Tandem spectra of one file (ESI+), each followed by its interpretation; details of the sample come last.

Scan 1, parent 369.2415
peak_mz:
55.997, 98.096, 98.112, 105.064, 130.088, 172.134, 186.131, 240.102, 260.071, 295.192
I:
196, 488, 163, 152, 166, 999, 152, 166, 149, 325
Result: Perindopril, CCCC(NC(C)C(=O)N1C(C(=O)O)CC2CCCCC21)C(=O)OCC or a close isomer (C19H32N2O5, [M+H]+). Class: Carboxylic acids and derivatives. RT = 224 s.
Structure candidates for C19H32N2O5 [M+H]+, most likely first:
- Perindopril, CCCC(NC(C)C(=O)N1C(C(=O)O)CC2CCCCC21)C(=O)OCC 47%
- something else 53%
Annotated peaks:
- m/z 98.096 C6H12N+
- m/z 105.064 C3H9N2O2+
- m/z 172.134 C9H18NO2+ loss of C10H15NO3
- m/z 295.192 C17H27O4+ loss of C2H6N2O

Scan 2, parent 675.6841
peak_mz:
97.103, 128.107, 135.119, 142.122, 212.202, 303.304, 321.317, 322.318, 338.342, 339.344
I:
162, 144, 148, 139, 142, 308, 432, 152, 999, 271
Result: Composition C44H87N2O2+; not identified further. RT = 489 s.
Annotated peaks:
- m/z 97.103 C7H13+
- m/z 128.107 C7H14NO+
- m/z 142.122 C8H16NO+
- m/z 212.202 C13H26NO+
- m/z 303.304 C22H39+
- m/z 321.317 C22H41O+
- m/z 338.342 C22H44NO+

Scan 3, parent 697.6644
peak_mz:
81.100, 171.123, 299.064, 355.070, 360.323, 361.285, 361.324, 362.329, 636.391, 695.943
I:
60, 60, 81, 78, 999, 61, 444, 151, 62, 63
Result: Composition C44H86N2NaO2+; not identified further. This ion alone may not settle the call. RT = 490 s

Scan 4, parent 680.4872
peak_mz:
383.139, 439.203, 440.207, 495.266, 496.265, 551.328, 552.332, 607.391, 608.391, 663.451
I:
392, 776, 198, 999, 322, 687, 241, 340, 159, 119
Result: Composition C42H67NO4P+; not identified further. Class: Organic phosphoric acids and derivatives. RT = 538 s.
Annotated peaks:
- m/z 383.139 C22H24O4P+
- m/z 439.203 C26H32O4P+
- m/z 495.266 C30H40O4P+ loss of C12H27N
- m/z 496.265 C29H39NO4P+ loss of C13H28
- m/z 551.328 C34H48O4P+ loss of C8H19N
- m/z 607.391 C38H56O4P+ loss of C4H11N
- m/z 608.391 C37H55NO4P+ loss of C5H12
- m/z 663.451 C42H64O4P+ loss of NH3

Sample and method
Mass spectrometer: maXis
Sample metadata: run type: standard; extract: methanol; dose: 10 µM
Project: NIH Pharmacologically Active Library
Repository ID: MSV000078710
